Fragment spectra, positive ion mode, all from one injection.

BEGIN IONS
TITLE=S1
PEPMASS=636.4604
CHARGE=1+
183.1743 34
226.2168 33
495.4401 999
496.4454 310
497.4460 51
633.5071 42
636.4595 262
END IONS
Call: Lipid: PE 28:0 (C33H66NO8P, [M+H]+). Retention time: 714 s.
Peak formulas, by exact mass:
  636.4595 C33H67NO8P+ (precursor)
  495.4401 C31H59O4+

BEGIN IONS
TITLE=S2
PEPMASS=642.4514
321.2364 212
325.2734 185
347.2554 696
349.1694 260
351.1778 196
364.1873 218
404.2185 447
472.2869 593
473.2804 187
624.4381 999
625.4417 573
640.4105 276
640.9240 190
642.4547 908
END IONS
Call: No annotation. Retention time: 722 s.

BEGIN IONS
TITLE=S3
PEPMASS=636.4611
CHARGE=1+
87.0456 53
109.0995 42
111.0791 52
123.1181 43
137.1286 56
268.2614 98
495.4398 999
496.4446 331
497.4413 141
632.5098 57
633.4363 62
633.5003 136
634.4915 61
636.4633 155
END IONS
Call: Lipid: PE 28:0 (C33H66NO8P, [M+H]+). Retention time: 699 s.
Peak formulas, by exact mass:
  636.4633 C33H67NO8P+ (precursor)
  495.4398 C31H59O4+

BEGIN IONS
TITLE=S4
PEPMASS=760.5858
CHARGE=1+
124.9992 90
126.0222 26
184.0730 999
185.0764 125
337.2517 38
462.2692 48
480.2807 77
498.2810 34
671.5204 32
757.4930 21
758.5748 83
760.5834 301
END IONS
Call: Level 3: PC 34:1 | C42H82NO8P | [M+H]+. Retention time: 677 s.
Peak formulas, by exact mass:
  760.5834 C42H83NO8P+ (precursor)
  184.0730 C5H15NO4P+
  124.9992 C2H6O4P+

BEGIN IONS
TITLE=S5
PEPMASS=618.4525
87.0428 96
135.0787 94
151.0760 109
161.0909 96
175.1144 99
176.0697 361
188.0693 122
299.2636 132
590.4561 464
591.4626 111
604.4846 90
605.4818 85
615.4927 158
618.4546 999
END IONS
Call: No annotation. Retention time: 719 s.

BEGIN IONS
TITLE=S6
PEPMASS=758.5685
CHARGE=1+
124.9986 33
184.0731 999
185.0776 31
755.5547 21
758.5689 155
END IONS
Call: PC 34:2, C42H80NO8P, [M+H]+; phosphatidylcholine by its class-specific fragments. Retention time: 690 s.
Peak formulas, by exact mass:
  758.5689 C42H81NO8P+ (precursor)
  184.0731 C5H15NO4P+

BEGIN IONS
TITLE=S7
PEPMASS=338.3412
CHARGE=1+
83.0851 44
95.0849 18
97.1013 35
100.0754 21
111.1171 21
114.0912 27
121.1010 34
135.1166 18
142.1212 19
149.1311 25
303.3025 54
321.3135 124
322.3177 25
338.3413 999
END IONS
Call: Ion C22H44NO+, likely [M+H]+ of C22H43NO; structure open. Estimated probability 0.98. Retention time: 691 s.
Peak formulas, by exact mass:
  338.3413 C22H44NO+ (precursor)
  321.3135 C22H41O+ (NH3 lost)
  135.1166 C10H15+
  121.1010 C9H13+
  114.0912 C6H12NO+
  111.1171 C8H15+
  100.0754 C5H10NO+
  97.1013 C7H13+
  95.0849 C7H11+
  83.0851 C6H11+

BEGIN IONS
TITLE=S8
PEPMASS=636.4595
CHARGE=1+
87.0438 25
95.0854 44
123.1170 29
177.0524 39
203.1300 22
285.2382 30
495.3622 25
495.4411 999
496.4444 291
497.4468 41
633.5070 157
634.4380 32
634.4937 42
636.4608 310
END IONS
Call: Level 3: PE 28:0 | C33H66NO8P | [M+H]+. Sum composition; the individual chains are not resolved. Retention time: 709 s.
Peak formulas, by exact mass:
  636.4608 C33H67NO8P+ (precursor)
  495.4411 C31H59O4+
  95.0854 C7H11+

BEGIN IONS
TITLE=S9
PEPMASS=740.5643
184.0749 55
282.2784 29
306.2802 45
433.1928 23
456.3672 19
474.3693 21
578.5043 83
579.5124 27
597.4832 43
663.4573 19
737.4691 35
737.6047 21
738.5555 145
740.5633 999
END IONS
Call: No confident match or formula. Retention time: 726 s.

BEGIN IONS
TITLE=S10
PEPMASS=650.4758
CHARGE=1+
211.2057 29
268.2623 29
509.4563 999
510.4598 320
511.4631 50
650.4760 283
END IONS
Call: Fragments are those of a phosphatidylethanolamine. Mass fits PE 29:0, C34H68NO8P, as [M+H]+. Retention time: 734 s.
Peak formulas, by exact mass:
  650.4760 C34H69NO8P+ (precursor)
  509.4563 C32H61O4+

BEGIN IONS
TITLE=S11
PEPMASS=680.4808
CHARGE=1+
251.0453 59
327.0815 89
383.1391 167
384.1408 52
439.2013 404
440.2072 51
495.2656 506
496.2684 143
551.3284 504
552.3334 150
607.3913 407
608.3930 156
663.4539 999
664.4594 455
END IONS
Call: Tris(2,4-di-tert-butylphenyl)phosphate, CC(C)(C)c1ccc(OP(=O)(Oc2ccc(C(C)(C)C)cc2C(C)(C)C)Oc2ccc(C(C)(C)C)cc2C(C)(C)C)c(C(C)(C)C)c1 or a close isomer (C42H63O4P, [M+NH4]+). Class: Organic phosphoric acids and derivatives. Estimated probability 0.92. Retention time: 715 s.
Peak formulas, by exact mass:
  663.4539 C42H64O4P+ (NH3 lost)
  607.3913 C38H56O4P+ (C4H11N lost)
  551.3284 C34H48O4P+
  495.2656 C30H40O4P+
  439.2013 C26H32O4P+
  383.1391 C22H24O4P+
Candidates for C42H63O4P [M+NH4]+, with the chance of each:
  Tris(2,4-di-tert-butylphenyl)phosphate, CC(C)(C)c1ccc(OP(=O)(Oc2ccc(C(C)(C)C)cc2C(C)(C)C)Oc2ccc(C(C)(C)C)cc2C(C)(C)C)c(C(C)(C)C)c1 0.42
  other 0.58

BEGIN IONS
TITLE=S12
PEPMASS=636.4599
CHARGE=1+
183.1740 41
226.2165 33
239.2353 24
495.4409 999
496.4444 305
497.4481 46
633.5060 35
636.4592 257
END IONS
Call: PE 28:0, C33H66NO8P, [M+H]+; phosphatidylethanolamine by its class-specific fragments. Retention time: 716 s.
Peak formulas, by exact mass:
  636.4592 C33H67NO8P+ (precursor)
  495.4409 C31H59O4+
  183.1740 C12H23O+

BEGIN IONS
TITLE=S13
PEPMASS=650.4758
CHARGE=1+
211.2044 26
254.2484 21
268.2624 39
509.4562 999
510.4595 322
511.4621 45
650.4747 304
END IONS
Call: Lipid: PE 29:0 (C34H68NO8P, [M+H]+). Retention time: 733 s.
Peak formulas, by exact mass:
  650.4747 C34H69NO8P+ (precursor)
  509.4562 C32H61O4+

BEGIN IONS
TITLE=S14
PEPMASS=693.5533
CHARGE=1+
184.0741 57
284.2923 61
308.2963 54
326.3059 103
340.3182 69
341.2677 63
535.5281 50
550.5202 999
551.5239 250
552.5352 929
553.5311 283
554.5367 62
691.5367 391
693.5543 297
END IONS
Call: Composition C37H78N2O7P+; not identified further. Class: Organic phosphoric acids and derivatives. Estimated probability 0.98. Retention time: 715 s.
Peak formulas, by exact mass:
  693.5543 C37H78N2O7P+ (precursor)
  553.5311 C34H69N2O3+
  552.5352 C35H70NO3+
  550.5202 C35H68NO3+
  341.2677 C20H37O4+
  326.3059 C20H40NO2+

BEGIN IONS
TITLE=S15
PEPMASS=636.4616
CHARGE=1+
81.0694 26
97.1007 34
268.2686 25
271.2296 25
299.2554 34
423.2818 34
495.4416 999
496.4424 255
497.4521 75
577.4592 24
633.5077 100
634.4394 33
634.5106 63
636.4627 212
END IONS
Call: Level 3: PE 28:0 | C33H66NO8P | [M+H]+. Retention time: 700 s.
Peak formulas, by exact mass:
  636.4627 C33H67NO8P+ (precursor)
  495.4416 C31H59O4+

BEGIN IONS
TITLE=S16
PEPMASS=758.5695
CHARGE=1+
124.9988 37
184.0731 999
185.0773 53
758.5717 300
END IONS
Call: Level 3: PC 34:2 | C42H80NO8P | [M+H]+. Retention time: 692 s.
Peak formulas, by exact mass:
  758.5717 C42H81NO8P+ (precursor)
  184.0731 C5H15NO4P+

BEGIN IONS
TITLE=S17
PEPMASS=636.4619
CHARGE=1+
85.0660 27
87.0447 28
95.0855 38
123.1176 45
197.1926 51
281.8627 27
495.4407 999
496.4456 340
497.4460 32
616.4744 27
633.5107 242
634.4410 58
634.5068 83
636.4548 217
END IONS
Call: Level 3: PE 28:0 | C33H66NO8P | [M+H]+. Sum composition; the individual chains are not resolved. Retention time: 706 s.
Peak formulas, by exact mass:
  636.4548 C33H67NO8P+ (precursor)
  495.4407 C31H59O4+

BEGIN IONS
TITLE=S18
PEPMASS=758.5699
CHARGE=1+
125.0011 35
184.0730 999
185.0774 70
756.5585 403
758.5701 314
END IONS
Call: Fragments are those of a phosphatidylcholine. Mass fits PC 34:2, C42H80NO8P, as [M+H]+. Retention time: 712 s.
Peak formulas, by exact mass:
  758.5701 C42H81NO8P+ (precursor)
  184.0730 C5H15NO4P+

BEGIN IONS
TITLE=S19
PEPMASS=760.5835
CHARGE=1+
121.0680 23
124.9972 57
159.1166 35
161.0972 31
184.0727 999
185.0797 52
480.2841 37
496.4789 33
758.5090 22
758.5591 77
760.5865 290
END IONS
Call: Lipid: PC 34:1 (C42H82NO8P, [M+H]+). Retention time: 662 s.
Peak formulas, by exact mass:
  760.5865 C42H83NO8P+ (precursor)
  185.0797 C9H13O4+
  184.0727 C5H15NO4P+

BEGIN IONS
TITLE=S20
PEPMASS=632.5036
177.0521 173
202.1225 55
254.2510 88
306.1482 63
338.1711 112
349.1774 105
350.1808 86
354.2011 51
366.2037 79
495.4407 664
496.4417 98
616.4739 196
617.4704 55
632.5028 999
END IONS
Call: Unassigned. Retention time: 711 s.

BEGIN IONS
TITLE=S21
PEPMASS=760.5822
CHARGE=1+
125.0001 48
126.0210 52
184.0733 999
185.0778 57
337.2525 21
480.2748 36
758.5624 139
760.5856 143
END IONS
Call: phosphatidylcholine; PC 34:1; C42H82NO8P; [M+H]+. Retention time: 686 s.
Peak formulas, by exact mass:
  760.5856 C42H83NO8P+ (precursor)
  184.0733 C5H15NO4P+
  125.0001 C2H6O4P+

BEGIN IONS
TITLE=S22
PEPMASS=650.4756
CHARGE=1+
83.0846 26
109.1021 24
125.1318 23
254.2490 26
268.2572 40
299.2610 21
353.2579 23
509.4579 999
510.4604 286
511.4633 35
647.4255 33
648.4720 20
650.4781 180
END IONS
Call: PE 29:0, C34H68NO8P, [M+H]+; phosphatidylethanolamine by its class-specific fragments. Retention time: 728 s.

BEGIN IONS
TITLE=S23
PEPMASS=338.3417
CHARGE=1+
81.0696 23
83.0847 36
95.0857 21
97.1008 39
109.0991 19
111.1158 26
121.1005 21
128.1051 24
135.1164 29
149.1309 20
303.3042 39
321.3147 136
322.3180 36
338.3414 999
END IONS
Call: Ion C22H44NO+, likely [M+H]+ of C22H43NO; structure open. Estimated probability 0.98. Retention time: 692 s.
Peak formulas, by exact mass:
  338.3414 C22H44NO+ (precursor)
  321.3147 C22H41O+ (NH3 lost)
  303.3042 C22H39+ (H2O + NH3 lost)
  135.1164 C10H15+
  121.1005 C9H13+
  111.1158 C8H15+
  97.1008 C7H13+
  95.0857 C7H11+
  83.0847 C6H11+
  81.0696 C6H9+

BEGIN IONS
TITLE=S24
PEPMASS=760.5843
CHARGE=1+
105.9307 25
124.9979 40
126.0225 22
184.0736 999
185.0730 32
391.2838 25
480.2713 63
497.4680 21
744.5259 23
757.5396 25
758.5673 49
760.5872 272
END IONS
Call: Level 3: PC 34:1 | C42H82NO8P | [M+H]+. Retention time: 663 s.
Peak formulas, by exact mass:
  760.5872 C42H83NO8P+ (precursor)
  480.2713 C22H43NO8P+
  184.0736 C5H15NO4P+

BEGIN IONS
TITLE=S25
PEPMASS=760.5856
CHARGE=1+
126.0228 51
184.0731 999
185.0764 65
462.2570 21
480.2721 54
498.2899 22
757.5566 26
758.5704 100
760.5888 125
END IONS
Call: Fragments are those of a phosphatidylcholine. Mass fits PC 34:1, C42H82NO8P, as [M+H]+. Retention time: 685 s.
Peak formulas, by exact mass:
  760.5888 C42H83NO8P+ (precursor)
  480.2721 C22H43NO8P+
  184.0731 C5H15NO4P+

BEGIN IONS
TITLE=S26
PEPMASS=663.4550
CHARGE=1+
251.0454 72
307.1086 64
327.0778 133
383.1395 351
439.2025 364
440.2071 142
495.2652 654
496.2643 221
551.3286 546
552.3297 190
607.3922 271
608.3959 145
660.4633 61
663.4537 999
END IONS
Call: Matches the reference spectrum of Tris(2,4-di-tert-butylphenyl)phosphate. Formula C42H63O4P, ion [M+H]+, structure CC(C)(C)c1ccc(OP(=O)(Oc2ccc(C(C)(C)C)cc2C(C)(C)C)Oc2ccc(C(C)(C)C)cc2C(C)(C)C)c(C(C)(C)C)c1. Belongs to Organic phosphoric acids and derivatives. Retention time: 702 s.
Peak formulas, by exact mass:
  663.4537 C42H64O4P+ (precursor)
  608.3959 C38H57O4P+•
  607.3922 C38H56O4P+ (C4H8 lost)
  551.3286 C34H48O4P+
  495.2652 C30H40O4P+
  439.2025 C26H32O4P+
  383.1395 C22H24O4P+
  327.0778 C18H16O4P+

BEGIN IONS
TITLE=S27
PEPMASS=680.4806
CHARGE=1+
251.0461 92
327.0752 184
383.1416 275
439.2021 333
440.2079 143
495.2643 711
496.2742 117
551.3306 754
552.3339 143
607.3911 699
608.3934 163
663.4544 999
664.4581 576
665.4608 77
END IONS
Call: Tris(2,4-di-tert-butylphenyl)phosphate, CC(C)(C)c1ccc(OP(=O)(Oc2ccc(C(C)(C)C)cc2C(C)(C)C)Oc2ccc(C(C)(C)C)cc2C(C)(C)C)c(C(C)(C)C)c1 or a close isomer (C42H63O4P, [M+NH4]+). Class: Organic phosphoric acids and derivatives. Estimated probability 0.90. Retention time: 706 s.
Peak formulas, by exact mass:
  664.4581 C42H65O4P+•
  663.4544 C42H64O4P+ (NH3 lost)
  607.3911 C38H56O4P+ (C4H11N lost)
  496.2742 C30H41O4P+•
  495.2643 C30H40O4P+
  439.2021 C26H32O4P+
  251.0461 C12H12O4P+
Candidates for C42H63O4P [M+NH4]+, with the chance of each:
  Tris(2,4-di-tert-butylphenyl)phosphate, CC(C)(C)c1ccc(OP(=O)(Oc2ccc(C(C)(C)C)cc2C(C)(C)C)Oc2ccc(C(C)(C)C)cc2C(C)(C)C)c(C(C)(C)C)c1 0.41
  other 0.59

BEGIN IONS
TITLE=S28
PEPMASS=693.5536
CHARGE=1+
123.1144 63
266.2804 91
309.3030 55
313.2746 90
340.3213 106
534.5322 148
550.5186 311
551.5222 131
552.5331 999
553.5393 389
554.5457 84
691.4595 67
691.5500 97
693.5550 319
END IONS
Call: Composition C37H78N2O7P+; not identified further. Class: Organic phosphoric acids and derivatives. Estimated probability 0.98. Retention time: 707 s.
Peak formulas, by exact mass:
  693.5550 C37H78N2O7P+ (precursor)
  552.5331 C35H70NO3+
  550.5186 C35H68NO3+
  340.3213 C21H42NO2+

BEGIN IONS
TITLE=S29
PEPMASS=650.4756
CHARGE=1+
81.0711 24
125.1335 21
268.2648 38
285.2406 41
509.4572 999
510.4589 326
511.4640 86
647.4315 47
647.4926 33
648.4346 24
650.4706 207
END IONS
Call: [M+H]+ of PE 29:0, C34H68NO8P (rule-based lipid annotation). Retention time: 730 s.
Peak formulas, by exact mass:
  650.4706 C34H69NO8P+ (precursor)
  509.4572 C32H61O4+

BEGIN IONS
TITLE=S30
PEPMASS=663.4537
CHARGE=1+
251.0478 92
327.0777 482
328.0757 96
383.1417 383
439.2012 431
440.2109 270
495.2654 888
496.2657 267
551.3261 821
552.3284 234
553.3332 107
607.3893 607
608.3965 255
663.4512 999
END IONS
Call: C42H63O4P, [M+H]+: Tris(2,4-di-tert-butylphenyl)phosphate or an isomer (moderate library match). CC(C)(C)c1ccc(OP(=O)(Oc2ccc(C(C)(C)C)cc2C(C)(C)C)Oc2ccc(C(C)(C)C)cc2C(C)(C)C)c(C(C)(C)C)c1. Retention time: 695 s.
Peak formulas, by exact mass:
  663.4512 C42H64O4P+ (precursor)
  608.3965 C38H57O4P+•
  607.3893 C38H56O4P+ (C4H8 lost)
  551.3261 C34H48O4P+
  495.2654 C30H40O4P+
  440.2109 C26H33O4P+•
  439.2012 C26H32O4P+
  327.0777 C18H16O4P+

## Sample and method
Source: Mus musculus
Instrument: Bruker impact HD (Q-TOF)
Time: embryonic day 15.5
Study: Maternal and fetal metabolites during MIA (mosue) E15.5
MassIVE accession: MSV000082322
